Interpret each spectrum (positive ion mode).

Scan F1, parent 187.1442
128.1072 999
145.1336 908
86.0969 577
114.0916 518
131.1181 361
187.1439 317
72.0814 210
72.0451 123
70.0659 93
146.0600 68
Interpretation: Ion C9H19N2O2+, likely [M+H]+ of C9H18N2O2; structure open. Likely class: Carboxylic acids and derivatives. Confidence 0.94. Retention 0.7 min.
Possible structures for C9H18N2O2 [M+H]+ (probability): N-(5-acetamidopentyl)acetamide, CC(=O)NCCCCCNC(C)=O (0.14) | N-(4-acetamidobutyl)propanamide, CCC(=O)NCCCCNC(C)=O (in silico) (0.05) | something else (0.81)
Peak formulas, by exact mass: m/z 70.0659 C4H8N+ loss of C5H11NO2 | m/z 72.0451 C3H6NO+ loss of C6H13NO | m/z 72.0814 C4H10N+ loss of C5H9NO2 | m/z 86.0969 C5H12N+ loss of C4H7NO2 | m/z 114.0916 C6H12NO+ loss of C3H7NO | m/z 128.1072 C7H14NO+ loss of C2H5NO | m/z 131.1181 C6H15N2O+ loss of C3H4O | m/z 145.1336 C7H17N2O+ loss of C2H2O | m/z 187.1439 precursor

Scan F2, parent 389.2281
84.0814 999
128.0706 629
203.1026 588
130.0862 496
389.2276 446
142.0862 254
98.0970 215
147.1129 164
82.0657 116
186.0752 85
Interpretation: Ion C18H33N2O7+, likely [M+H]+ of C18H32N2O7; structure open. Likely class: Carboxylic acids and derivatives. Confidence 0.95. Retention 1.7 min.
Peak formulas, by exact mass: m/z 82.0657 C5H8N+ | m/z 84.0814 C5H10N+ | m/z 98.0970 C6H12N+ | m/z 128.0706 C6H10NO2+ | m/z 130.0862 C6H12NO2+ | m/z 142.0862 C7H12NO2+ | m/z 147.1129 C6H15N2O2+ | m/z 203.1026 C8H15N2O4+ loss of C10H18O3 | m/z 389.2276 precursor

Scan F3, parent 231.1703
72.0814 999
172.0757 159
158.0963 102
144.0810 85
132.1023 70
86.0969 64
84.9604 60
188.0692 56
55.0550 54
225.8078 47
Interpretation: Ion C11H23N2O3+, likely [M+H]+ of C11H22N2O3; structure open. Likely class: Carboxylic acids and derivatives. Confidence 0.96. Retention 1.2 min.
Possible structures for C11H22N2O3 [M+H]+ (probability): Valylleucine, CC(C)CC(NC(=O)C(N)C(C)C)C(=O)O (0.18) | ValylIsoleucine, CCC(C)C(NC(=O)C(N)C(C)C)C(=O)O (0.06) | something else (0.76)
Peak formulas, by exact mass: m/z 55.0550 C4H7+ loss of C7H16N2O3 | m/z 72.0814 C4H10N+ loss of C7H13NO3 | m/z 86.0969 C5H12N+ loss of C6H11NO3 | m/z 132.1023 C6H14NO2+ loss of C5H9NO

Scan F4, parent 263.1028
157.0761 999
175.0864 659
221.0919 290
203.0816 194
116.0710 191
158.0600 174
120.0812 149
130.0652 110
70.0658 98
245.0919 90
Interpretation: Ion C13H15N2O4+, likely [M+H]+ of C13H14N2O4; structure open. Likely class: Indoles and derivatives. Confidence 0.98. Retention 2.0 min.
Possible structures for C13H14N2O4 [M+H]+ (probability): CC(=O)N1C(C(=O)O)CC2(O)c3ccccc3NC12 (0.40) | 2-acetamido-3-(2-oxo-1,3-dihydroindol-3-yl)propanoic acid, CC(=O)NC(CC1C(=O)Nc2ccccc21)C(=O)O (0.16) | something else (0.44)
Peak formulas, by exact mass: m/z 70.0658 C4H8N+ loss of C9H7NO4 | m/z 116.0710 C5H10NO2+ loss of C8H5NO2 | m/z 120.0812 C8H10N+ loss of C5H5NO4 | m/z 130.0652 C9H8N+ loss of C4H7NO4 | m/z 157.0761 C10H9N2+ loss of C3H6O4 | m/z 158.0600 C10H8NO+ loss of C3H7NO3 | m/z 175.0864 C10H11N2O+ loss of C3H4O3 | m/z 203.0816 C11H11N2O2+ loss of C2H4O2 | m/z 221.0919 C11H13N2O3+ loss of C2H2O | m/z 245.0919 C13H13N2O3+ loss of H2O

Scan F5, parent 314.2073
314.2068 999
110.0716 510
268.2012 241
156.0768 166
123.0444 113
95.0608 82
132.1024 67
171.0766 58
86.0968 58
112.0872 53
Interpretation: Composition C15H28N3O4+; not identified further. Confidence 0.99. Retention 1.0 min.
Peak formulas, by exact mass: m/z 86.0968 C5H12N+ | m/z 95.0608 C5H7N2+ | m/z 110.0716 C5H8N3+ | m/z 112.0872 C5H10N3+ | m/z 123.0444 C7H7O2+ loss of C8H21N3O2 | m/z 132.1024 C6H14NO2+ loss of C9H14N2O2 | m/z 156.0768 C6H10N3O2+ loss of C9H18O2 | m/z 171.0766 C7H11N2O3+ loss of C8H17NO | m/z 314.2068 precursor

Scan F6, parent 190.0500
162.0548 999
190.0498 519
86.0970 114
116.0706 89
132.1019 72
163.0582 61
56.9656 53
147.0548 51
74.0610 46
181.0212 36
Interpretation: Ion C10H8NO3+, likely [M+H]+ of C10H7NO3; structure open. Likely class: Quinolines and derivatives. Confidence 0.96. Retention 0.7 min.
Possible structures for C10H7NO3 [M+H]+ (probability): Kynurenic acid, O=C(O)c1cc(=O)c2ccccc2[nH]1 (0.30) | 8-hydroxy-2-quinolinecarboxylic acid, O=C(O)c1ccc2cccc(O)c2n1 (0.09) | something else (0.61)
Peak formulas, by exact mass: m/z 162.0548 C9H8NO2+ loss of CO | m/z 190.0498 precursor

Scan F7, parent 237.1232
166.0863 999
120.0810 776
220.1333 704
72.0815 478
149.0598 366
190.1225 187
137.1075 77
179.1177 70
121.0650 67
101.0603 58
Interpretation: Ion C12H17N2O3+, likely [M+H]+ of C12H16N2O3; structure open. Likely class: Carboxylic acids and derivatives. Confidence 0.98. Retention 0.9 min.
Possible structures for C12H16N2O3 [M+H]+ (probability): Ala-phe, CC(N)C(=O)NC(Cc1ccccc1)C(=O)O (0.16) | beta-Ala-Phe, NCCC(=O)NC(Cc1ccccc1)C(=O)O (0.10) | 2-[[2-(methylamino)acetyl]amino]-3-phenylpropanoic acid, CNCC(=O)NC(Cc1ccccc1)C(=O)O (in silico) (0.03) | something else (0.71)
Peak formulas, by exact mass: m/z 72.0815 C4H10N+ loss of C8H7NO3 | m/z 101.0603 C5H9O2+ loss of C7H8N2O | m/z 120.0810 C8H10N+ loss of C4H7NO3 | m/z 121.0650 C8H9O+ loss of C4H8N2O2 | m/z 137.1075 C8H13N2+ loss of C4H4O3 | m/z 149.0598 C9H9O2+ loss of C3H8N2O | m/z 166.0863 C9H12NO2+ loss of C3H5NO | m/z 179.1177 C10H15N2O+ loss of C2H2O2

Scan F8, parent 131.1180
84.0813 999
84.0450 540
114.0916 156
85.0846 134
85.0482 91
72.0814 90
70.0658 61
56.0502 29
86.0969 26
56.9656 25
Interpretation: Ion C6H15N2O+, likely [M+H]+ of C6H14N2O; structure open. Confidence 0.95. Retention 0.3 min.
Possible structures for C6H14N2O [M+H]+ (probability): N-acetylputrescine, CC(=O)NCCCCN (0.38) | NCCCCNCC=O (in silico) (0.06) | something else (0.56)
Peak formulas, by exact mass: m/z 70.0658 C4H8N+ loss of C2H7NO | m/z 72.0814 C4H10N+ loss of C2H5NO | m/z 84.0813 C5H10N+ loss of CH5NO | m/z 114.0916 C6H12NO+ loss of NH3

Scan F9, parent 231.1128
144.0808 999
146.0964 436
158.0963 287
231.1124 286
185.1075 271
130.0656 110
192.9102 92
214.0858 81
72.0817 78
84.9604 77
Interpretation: Ion C13H15N2O2+, likely [M+H]+ of C13H14N2O2; structure open. Confidence 0.92. Retention 1.8 min.
Peak formulas, by exact mass: m/z 72.0817 C4H10N+ loss of C9H5NO2 | m/z 130.0656 C9H8N+ loss of C4H7NO2 | m/z 144.0808 C10H10N+ loss of C3H5NO2 | m/z 146.0964 C10H12N+ loss of C3H3NO2 | m/z 158.0963 C11H12N+ loss of C2H3NO2 | m/z 185.1075 C12H13N2+ loss of CH2O2 | m/z 214.0858 C13H12NO2+ loss of NH3 | m/z 231.1124 precursor

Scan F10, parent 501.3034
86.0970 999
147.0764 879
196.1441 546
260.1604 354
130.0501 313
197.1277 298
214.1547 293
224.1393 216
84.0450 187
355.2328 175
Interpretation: Ion C22H41N6O7+, likely [M+H]+ of C22H40N6O7; structure open. Likely class: Polypeptides. Confidence 0.98. Retention 2.3 min.
Possible structures for C22H40N6O7 [M+H]+ (probability): CC(C)CC(NC(=O)C(N)CCC(N)=O)C(=O)NC(CC(C)C)C(=O)NC(CCC(N)=O)C(=O)O (in silico) (0.11) | CCC(C)C(NC(=O)C(N)CCC(N)=O)C(=O)NC(CC(C)C)C(=O)NC(CCC(N)=O)C(=O)O (in silico) (0.04) | something else (0.85)
Peak formulas, by exact mass: m/z 84.0450 C4H6NO+ | m/z 86.0970 C5H12N+ | m/z 130.0501 C5H8NO3+ | m/z 147.0764 C5H11N2O3+ | m/z 196.1441 C10H18N3O+ | m/z 214.1547 C10H20N3O2+ | m/z 224.1393 C11H18N3O2+ | m/z 260.1604 C11H22N3O4+

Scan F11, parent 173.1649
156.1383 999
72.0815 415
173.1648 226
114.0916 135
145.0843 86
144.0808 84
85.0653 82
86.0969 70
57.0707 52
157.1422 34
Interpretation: Ion C9H21N2O+, likely [M+H]+ of C9H20N2O; structure open. Likely class: Carboximidic acids and derivatives. Confidence 0.98. Retention 0.6 min.
Peak formulas, by exact mass: m/z 57.0707 C4H9+ loss of C5H12N2O | m/z 72.0815 C4H10N+ loss of C5H11NO | m/z 85.0653 C5H9O+ loss of C4H12N2 | m/z 86.0969 C5H12N+ loss of C4H9NO | m/z 114.0916 C6H12NO+ loss of C3H9N | m/z 156.1383 C9H18NO+ loss of NH3 | m/z 173.1648 precursor

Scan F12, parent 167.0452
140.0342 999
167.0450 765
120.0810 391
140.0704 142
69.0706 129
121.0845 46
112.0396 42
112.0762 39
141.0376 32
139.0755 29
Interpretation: Ion C7H7N2O3+, likely [M+H]+ of C7H6N2O3; structure open. Likely class: Pyridines and derivatives. Confidence 0.99. Retention 0.7 min.
Peak formulas, by exact mass: m/z 112.0396 C5H6NO2+ loss of C2HNO | m/z 140.0342 C6H6NO3+ loss of HCN | m/z 167.0450 precursor

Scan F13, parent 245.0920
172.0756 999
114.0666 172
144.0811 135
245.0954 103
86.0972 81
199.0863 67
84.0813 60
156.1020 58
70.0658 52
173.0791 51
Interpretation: Ion C13H13N2O3+, likely [M+H]+ of C13H12N2O3; structure open. Confidence 0.96. Retention 0.7 min.
Possible structures for C13H12N2O3 [M+H]+ (probability): O=Cn1c2c(c3ccccc31)CC(C(=O)O)NC2 (0.24) | O=C1Cc2[nH]c3ccccc3c2CC(C(=O)O)N1 (0.06) | O=CC1NC(C(=O)O)Cc2c1[nH]c1ccccc21 (in silico) (0.05) | O=C1C=C2C=CC=C3NC=C(CC(C(=O)O)N1)C23 (0.04) | something else (0.61)
Peak formulas, by exact mass: m/z 70.0658 C4H8N+ loss of C9H5NO3 | m/z 144.0811 C10H10N+ loss of C3H3NO3 | m/z 172.0756 C11H10NO+ loss of C2H3NO2 | m/z 199.0863 C12H11N2O+ loss of CH2O2

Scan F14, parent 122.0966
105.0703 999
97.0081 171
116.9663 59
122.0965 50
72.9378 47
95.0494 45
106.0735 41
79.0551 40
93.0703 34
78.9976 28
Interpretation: Composition C8H12N+; not identified further. Likely class: Benzene and substituted derivatives. Confidence 1.00. Retention 0.6 min.
Peak formulas, by exact mass: m/z 79.0551 C6H7+ loss of C2H5N | m/z 105.0703 C8H9+ loss of NH3 | m/z 122.0965 precursor

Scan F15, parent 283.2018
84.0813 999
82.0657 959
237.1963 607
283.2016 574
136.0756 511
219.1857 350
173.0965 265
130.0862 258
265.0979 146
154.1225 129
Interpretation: Composition C15H27N2O3+; not identified further. Likely class: Carboxylic acids and derivatives. Confidence 0.96. Retention 2.6 min.
Peak formulas, by exact mass: m/z 82.0657 C5H8N+ | m/z 84.0813 C5H10N+ loss of C10H17NO3 | m/z 130.0862 C6H12NO2+ loss of C9H15NO | m/z 136.0756 C8H10NO+ loss of C7H17NO2 | m/z 154.1225 C9H16NO+ loss of C6H11NO2 | m/z 173.0965 C12H13O+ loss of C3H14N2O2 | m/z 219.1857 C14H23N2+ loss of CH2O2 + H2O | m/z 237.1963 C14H25N2O+ loss of CH2O2 | m/z 283.2016 precursor

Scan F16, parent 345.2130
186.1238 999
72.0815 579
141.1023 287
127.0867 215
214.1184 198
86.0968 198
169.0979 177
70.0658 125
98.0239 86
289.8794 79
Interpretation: Ion C15H29N4O5+, likely [M+H]+ of C15H28N4O5; structure open. Confidence 0.96. Retention 2.0 min.
Possible structures for C15H28N4O5 [M+H]+ (probability): Asn-Val-Ile, CCC(C)C(NC(=O)C(NC(=O)C(N)CC(N)=O)C(C)C)C(=O)O (0.11) | Asn-Val-Leu, CC(C)CC(NC(=O)C(NC(=O)C(N)CC(N)=O)C(C)C)C(=O)O (0.05) | something else (0.84)
Peak formulas, by exact mass: m/z 70.0658 C4H8N+ | m/z 72.0815 C4H10N+ | m/z 86.0968 C5H12N+ | m/z 98.0239 C4H4NO2+ | m/z 127.0867 C6H11N2O+ | m/z 141.1023 C7H13N2O+ | m/z 169.0979 C8H13N2O2+ loss of C7H16N2O3 | m/z 186.1238 C8H16N3O2+ loss of C7H13NO3 | m/z 214.1184 C9H16N3O3+ loss of C6H13NO2

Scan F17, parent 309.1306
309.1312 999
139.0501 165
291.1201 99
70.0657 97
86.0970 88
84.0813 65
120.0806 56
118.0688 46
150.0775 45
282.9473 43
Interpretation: Best formula C12H16N6O4 as [M+H]+; not identified further. Retention 2.6 min.
Peak formulas, by exact mass: m/z 70.0657 C4H8N+ | m/z 84.0813 C5H10N+ | m/z 86.0970 C5H12N+ | m/z 120.0806 C8H10N+ loss of C4H7N5O4 | m/z 139.0501 C6H7N2O2+ loss of C6H10N4O2 | m/z 150.0775 C6H8N5+ loss of C6H9NO4 | m/z 291.1201 C12H15N6O3+ loss of H2O | m/z 309.1312 precursor

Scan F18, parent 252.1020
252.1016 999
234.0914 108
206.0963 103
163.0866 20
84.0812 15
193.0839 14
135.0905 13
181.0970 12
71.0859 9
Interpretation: Best ion formula, uncertain: C16H14NO2+. Confidence 0.80. Retention 2.2 min.
Peak formulas, by exact mass: m/z 206.0963 C15H12N+ loss of CH2O2 | m/z 234.0914 C16H12NO+ loss of H2O | m/z 252.1016 precursor

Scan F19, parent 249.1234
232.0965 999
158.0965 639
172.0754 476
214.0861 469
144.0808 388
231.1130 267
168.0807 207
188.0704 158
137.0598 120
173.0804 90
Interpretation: Ion C13H17N2O3+, likely [M+H]+ of C13H16N2O3; structure open. Confidence 0.79. Retention 1.1 min.
Possible structures for C13H16N2O3 [M+H]+ (probability): 2-amino-3-[2-(2-hydroxyethyl)-1H-indol-3-yl]propanoic acid, NC(Cc1c(CCO)[nH]c2ccccc12)C(=O)O (0.19) | NC(CC12OCCC1Nc1ccccc12)C(=O)O (0.03) | NC(CC12CCOC1Nc1ccccc12)C(=O)O (0.03) | something else (0.75)
Peak formulas, by exact mass: m/z 137.0598 C8H9O2+ loss of C5H8N2O | m/z 144.0808 C10H10N+ loss of C3H7NO3 | m/z 158.0965 C11H12N+ loss of C2H5NO3 | m/z 168.0807 C12H10N+ loss of CH7NO3 | m/z 172.0754 C11H10NO+ loss of C2H7NO2 | m/z 188.0704 C11H10NO2+ loss of C2H7NO | m/z 214.0861 C13H12NO2+ loss of H2O + NH3 | m/z 231.1130 C13H15N2O2+ loss of H2O | m/z 232.0965 C13H14NO3+ loss of NH3

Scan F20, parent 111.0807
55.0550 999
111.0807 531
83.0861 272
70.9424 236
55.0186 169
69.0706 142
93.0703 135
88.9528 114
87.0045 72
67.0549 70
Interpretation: Composition C7H11O+; not identified further. Confidence 1.00. Retention 2.7 min.
Peak formulas, by exact mass: m/z 55.0186 C3H3O+ loss of C4H8 | m/z 55.0550 C4H7+ loss of C3H4O | m/z 67.0549 C5H7+ loss of C2H4O | m/z 69.0706 C5H9+ loss of C2H2O | m/z 83.0861 C6H11+ loss of CO | m/z 93.0703 C7H9+ loss of H2O | m/z 111.0807 precursor

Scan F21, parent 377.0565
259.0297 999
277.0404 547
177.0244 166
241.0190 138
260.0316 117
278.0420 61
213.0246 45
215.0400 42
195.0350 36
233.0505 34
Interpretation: Formula C18H11F3N2O2S ([M+H]+), rings plus double bonds: 13. No structure assigned. Retention 0.4 min.
Peak formulas, by exact mass: m/z 177.0244 C9H7NOS+•

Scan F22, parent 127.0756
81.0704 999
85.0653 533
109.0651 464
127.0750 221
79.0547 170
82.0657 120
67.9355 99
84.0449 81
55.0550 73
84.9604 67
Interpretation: Ion C7H11O2+, likely [M+H]+ of C7H10O2; structure open. Confidence 0.96. Retention 2.1 min.
Peak formulas, by exact mass: m/z 55.0550 C4H7+ loss of C3H4O2 | m/z 79.0547 C6H7+ loss of CH4O2 | m/z 81.0704 C6H9+ loss of CH2O2 | m/z 85.0653 C5H9O+ loss of C2H2O | m/z 109.0651 C7H9O+ loss of H2O | m/z 127.0750 precursor

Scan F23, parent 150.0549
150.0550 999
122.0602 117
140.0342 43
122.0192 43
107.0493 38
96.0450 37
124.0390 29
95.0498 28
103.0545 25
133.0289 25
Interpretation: Composition C8H8NO2+; not identified further. Confidence 0.99. Retention 0.6 min.
Peak formulas, by exact mass: m/z 95.0498 C6H7O+ loss of C2HNO | m/z 96.0450 C5H6NO+ loss of C3H2O | m/z 107.0493 C7H7O+ loss of HNCO | m/z 122.0602 C7H8NO+ loss of CO | m/z 124.0390 C6H6NO2+ loss of C2H2 | m/z 133.0289 C8H5O2+ loss of NH3 | m/z 150.0550 precursor

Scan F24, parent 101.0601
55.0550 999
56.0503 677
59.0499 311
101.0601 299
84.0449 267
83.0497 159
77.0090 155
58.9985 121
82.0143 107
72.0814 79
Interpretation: Ion C5H9O2+, likely [M+H]+ of C5H8O2; structure open. Confidence 0.95. Retention 0.3 min.
Possible structures for C5H8O2 [M+H]+ (probability): 5-valerolactone, O=C1CCCCO1 (0.48) | 4-pentenoic acid, C=CCCC(=O)O (0.05) | Gamma-Valerolactone, CC1CCC(=O)O1 (0.05) | Glutaraldehyde, O=CCCCC=O (0.03) | something else (0.39)
Peak formulas, by exact mass: m/z 55.0550 C4H7+ loss of CH2O2 | m/z 59.0499 C3H7O+ loss of C2H2O | m/z 83.0497 C5H7O+ loss of H2O | m/z 101.0601 precursor

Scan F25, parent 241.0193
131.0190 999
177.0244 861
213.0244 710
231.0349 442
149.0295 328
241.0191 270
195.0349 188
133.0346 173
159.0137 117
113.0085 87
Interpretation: Not annotated. Retention 0.4 min.

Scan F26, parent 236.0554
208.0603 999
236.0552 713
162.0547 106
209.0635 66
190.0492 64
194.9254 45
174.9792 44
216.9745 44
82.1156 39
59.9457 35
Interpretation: Ion C11H10NO5+, likely [M+H]+ of C11H9NO5; structure open. Likely class: Quinolines and derivatives. Confidence 0.99. Retention 1.1 min.
Peak formulas, by exact mass: m/z 162.0547 C9H8NO2+ loss of C2H2O3 | m/z 190.0492 C10H8NO3+ loss of CH2O2 | m/z 208.0603 C10H10NO4+ loss of CO | m/z 236.0552 precursor

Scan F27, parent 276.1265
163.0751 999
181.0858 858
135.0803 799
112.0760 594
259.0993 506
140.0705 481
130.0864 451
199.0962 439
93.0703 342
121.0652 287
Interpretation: Composition C12H22NO4S+; not identified further. Confidence 0.91. Retention 2.5 min.
Peak formulas, by exact mass: m/z 93.0703 C7H9+ loss of C5H13NO4S | m/z 121.0652 C8H9O+ loss of C4H13NO3S | m/z 135.0803 C9H11O+ loss of C3H11NO3S | m/z 163.0751 C10H11O2+ loss of C2H11NO2S | m/z 181.0858 C10H13O3+ loss of C2H9NOS | m/z 199.0962 C10H15O4+ loss of C2H7NS | m/z 259.0993 C12H19O4S+ loss of NH3

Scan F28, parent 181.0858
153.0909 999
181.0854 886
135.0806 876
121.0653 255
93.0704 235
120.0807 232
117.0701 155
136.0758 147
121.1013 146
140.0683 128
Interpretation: Level 4: C10H12O3 | [M+H]+. Retention 2.4 min.
Peak formulas, by exact mass: m/z 93.0704 C7H9+ loss of C3H4O3 | m/z 117.0701 C9H9+ loss of CH2O2 + H2O | m/z 121.0653 C8H9O+ loss of C2H4O2 | m/z 135.0806 C9H11O+ loss of CH2O2 | m/z 153.0909 C9H13O2+ loss of CO | m/z 181.0854 precursor

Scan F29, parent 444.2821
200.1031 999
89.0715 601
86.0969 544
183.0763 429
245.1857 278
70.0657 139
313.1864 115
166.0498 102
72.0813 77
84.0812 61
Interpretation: Ion C20H38N5O6+, likely [M+H]+ of C20H37N5O6; structure open. Confidence 0.98. Retention 2.7 min.
Possible structures for C20H37N5O6 [M+H]+ (probability): CC(C)CC(NC(=O)C(CC(C)C)NC(=O)C(CCC(N)=O)NC(=O)C(C)N)C(=O)O (in silico) (0.07) | CCC(C)C(NC(=O)C(CC(C)C)NC(=O)C(CCC(N)=O)NC(=O)C(C)N)C(=O)O (in silico) (0.03) | something else (0.90)
Peak formulas, by exact mass: m/z 70.0657 C4H8N+ | m/z 72.0813 C4H10N+ | m/z 84.0812 C5H10N+ | m/z 86.0969 C5H12N+ | m/z 89.0715 C3H9N2O+ | m/z 166.0498 C8H8NO3+ | m/z 183.0763 C8H11N2O3+ | m/z 200.1031 C8H14N3O3+ | m/z 245.1857 C12H25N2O3+ loss of C8H13N3O3 | m/z 313.1864 C14H25N4O4+ loss of C6H13NO2

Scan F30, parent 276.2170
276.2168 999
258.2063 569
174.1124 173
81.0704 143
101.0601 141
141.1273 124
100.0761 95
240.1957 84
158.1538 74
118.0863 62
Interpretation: Ion C14H30NO4+, likely [M+H]+ of C14H29NO4; structure open. Confidence 0.82. Retention 2.7 min.
Peak formulas, by exact mass: m/z 81.0704 C6H9+ loss of C8H21NO4 | m/z 100.0761 C5H10NO+ loss of C9H20O3 | m/z 101.0601 C5H9O2+ loss of C9H21NO2 | m/z 118.0863 C5H12NO2+ loss of C9H18O2 | m/z 141.1273 C9H17O+ loss of C5H13NO3 | m/z 158.1538 C9H20NO+ loss of C5H10O3 | m/z 174.1124 C8H16NO3+ loss of C6H14O | m/z 240.1957 C14H26NO2+ loss of 2 H2O | m/z 258.2063 C14H28NO3+ loss of H2O | m/z 276.2168 precursor

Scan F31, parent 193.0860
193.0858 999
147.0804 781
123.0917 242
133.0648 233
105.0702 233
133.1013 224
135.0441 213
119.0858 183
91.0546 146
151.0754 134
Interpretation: Composition C11H13O3+; not identified further. Confidence 1.00. Retention 2.7 min.
Peak formulas, by exact mass: m/z 91.0546 C7H7+ loss of C4H6O3 | m/z 105.0702 C8H9+ loss of C3H4O3 | m/z 119.0858 C9H11+ loss of C2H2O3 | m/z 133.0648 C9H9O+ loss of C2H4O2 | m/z 135.0441 C8H7O2+ loss of C3H6O | m/z 147.0804 C10H11O+ loss of CH2O2 | m/z 151.0754 C9H11O2+ loss of C2H2O | m/z 193.0858 precursor

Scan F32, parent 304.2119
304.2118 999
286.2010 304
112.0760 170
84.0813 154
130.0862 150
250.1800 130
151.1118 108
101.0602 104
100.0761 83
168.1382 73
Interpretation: Ion C15H30NO5+, likely [M+H]+ of C15H29NO5; structure open. Confidence 0.98. Retention 2.7 min.
Peak formulas, by exact mass: m/z 84.0813 C5H10N+ | m/z 100.0761 C5H10NO+ | m/z 101.0602 C5H9O2+ | m/z 112.0760 C6H10NO+ loss of C9H20O4 | m/z 130.0862 C6H12NO2+ loss of C9H18O3 | m/z 151.1118 C10H15O+ loss of C5H15NO4 | m/z 168.1382 C10H18NO+ loss of C5H12O4 | m/z 250.1800 C15H24NO2+ loss of 3 H2O | m/z 286.2010 C15H28NO4+ loss of H2O | m/z 304.2118 precursor

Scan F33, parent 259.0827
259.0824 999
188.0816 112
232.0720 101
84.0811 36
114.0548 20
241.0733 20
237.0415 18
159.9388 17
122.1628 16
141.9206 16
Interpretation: Best ion formula, uncertain: C12H11N4O3+. Confidence 0.58. Retention 2.3 min.
Peak formulas, by exact mass: m/z 188.0816 C10H10N3O+ loss of C2HNO2 | m/z 232.0720 C11H10N3O3+ loss of HCN | m/z 259.0824 precursor

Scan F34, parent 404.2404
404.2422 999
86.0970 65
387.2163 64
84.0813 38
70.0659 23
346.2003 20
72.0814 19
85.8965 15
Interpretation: Ion C21H35NNaO5+, likely [M+Na]+ of C21H35NO5; structure open. This ion alone may not settle the call. Confidence 0.92. Retention 2.7 min.
Peak formulas, by exact mass: m/z 70.0659 C4H8N+ | m/z 72.0814 C4H10N+ | m/z 84.0813 C5H10N+ | m/z 86.0970 C5H12N+ | m/z 346.2003 C18H29NNaO4+ loss of C3H6O | m/z 404.2422 precursor

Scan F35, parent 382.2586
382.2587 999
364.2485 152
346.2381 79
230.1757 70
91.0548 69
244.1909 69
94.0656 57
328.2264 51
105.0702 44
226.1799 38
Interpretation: Ion C21H36NO5+, likely [M+H]+ of C21H35NO5; structure open. Confidence 0.98. Retention 2.7 min.
Peak formulas, by exact mass: m/z 91.0548 C7H7+ | m/z 94.0656 C6H8N+ | m/z 105.0702 C8H9+ | m/z 226.1799 C13H24NO2+ loss of C8H12O3 | m/z 230.1757 C12H24NO3+ loss of C9H12O2 | m/z 244.1909 C13H26NO3+ loss of C8H10O2 | m/z 328.2264 C21H30NO2+ loss of 3 H2O | m/z 346.2381 C21H32NO3+ loss of 2 H2O | m/z 364.2485 C21H34NO4+ loss of H2O | m/z 382.2587 precursor

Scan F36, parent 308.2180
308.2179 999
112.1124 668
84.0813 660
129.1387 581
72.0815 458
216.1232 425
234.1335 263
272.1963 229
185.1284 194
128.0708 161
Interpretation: Ion C13H30N3O5+, likely [M+H]+ of C13H29N3O5; structure open. Likely class: Organooxygen compounds. Confidence 0.93. Retention 0.3 min.
Peak formulas, by exact mass: m/z 72.0815 C4H10N+ | m/z 84.0813 C5H10N+ | m/z 112.1124 C7H14N+ loss of C6H16N2O5 | m/z 128.0708 C6H10NO2+ loss of C7H20N2O3 | m/z 129.1387 C7H17N2+ loss of C6H13NO5 | m/z 216.1232 C10H18NO4+ loss of C3H12N2O | m/z 234.1335 C10H20NO5+ loss of C3H10N2 | m/z 272.1963 C13H26N3O3+ loss of 2 H2O | m/z 308.2179 precursor

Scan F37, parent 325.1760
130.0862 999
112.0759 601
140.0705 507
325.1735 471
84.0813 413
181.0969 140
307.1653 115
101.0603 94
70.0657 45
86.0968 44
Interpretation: Best ion formula, uncertain: C16H25N2O5+. Confidence 0.63. Retention 2.4 min.
Peak formulas, by exact mass: m/z 70.0657 C4H8N+ | m/z 84.0813 C5H10N+ | m/z 86.0968 C5H12N+ | m/z 101.0603 C5H9O2+ | m/z 112.0759 C6H10NO+ | m/z 130.0862 C6H12NO2+ loss of C10H13NO3 | m/z 140.0705 C7H10NO2+ loss of C9H15NO3 | m/z 181.0969 C9H13N2O2+ loss of C7H12O3 | m/z 307.1653 C16H23N2O4+ loss of H2O | m/z 325.1735 precursor

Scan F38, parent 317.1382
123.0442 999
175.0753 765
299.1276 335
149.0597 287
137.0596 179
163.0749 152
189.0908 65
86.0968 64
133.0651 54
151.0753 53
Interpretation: Composition C18H21O5+; not identified further. Confidence 1.00. Retention 2.5 min.
Peak formulas, by exact mass: m/z 123.0442 C7H7O2+ loss of C11H14O3 | m/z 133.0651 C9H9O+ loss of C9H12O4 | m/z 137.0596 C8H9O2+ loss of C10H12O3 | m/z 149.0597 C9H9O2+ loss of C9H12O3 | m/z 151.0753 C9H11O2+ loss of C9H10O3 | m/z 163.0749 C10H11O2+ loss of C8H10O3 | m/z 175.0753 C11H11O2+ loss of C7H10O3 | m/z 189.0908 C12H13O2+ loss of C6H8O3 | m/z 299.1276 C18H19O4+ loss of H2O

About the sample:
Species: Rattus norvegicus
Acquired on: Q Exactive
Study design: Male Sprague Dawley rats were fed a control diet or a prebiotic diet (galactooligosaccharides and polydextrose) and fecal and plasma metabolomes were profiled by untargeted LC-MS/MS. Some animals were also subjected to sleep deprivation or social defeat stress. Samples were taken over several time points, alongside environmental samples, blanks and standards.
Sample metadata: method: C18 reverse phase, positive mode, Q Exactive; material: feces; treatment: control diet; strain: Sprague Dawley; extract: methanol-water methanol-water (1:1); time: time point 2; latitude and longitude as deposited: 42.06 N, 87.67 W
Data set: ONR Primary - Stool and Plasma
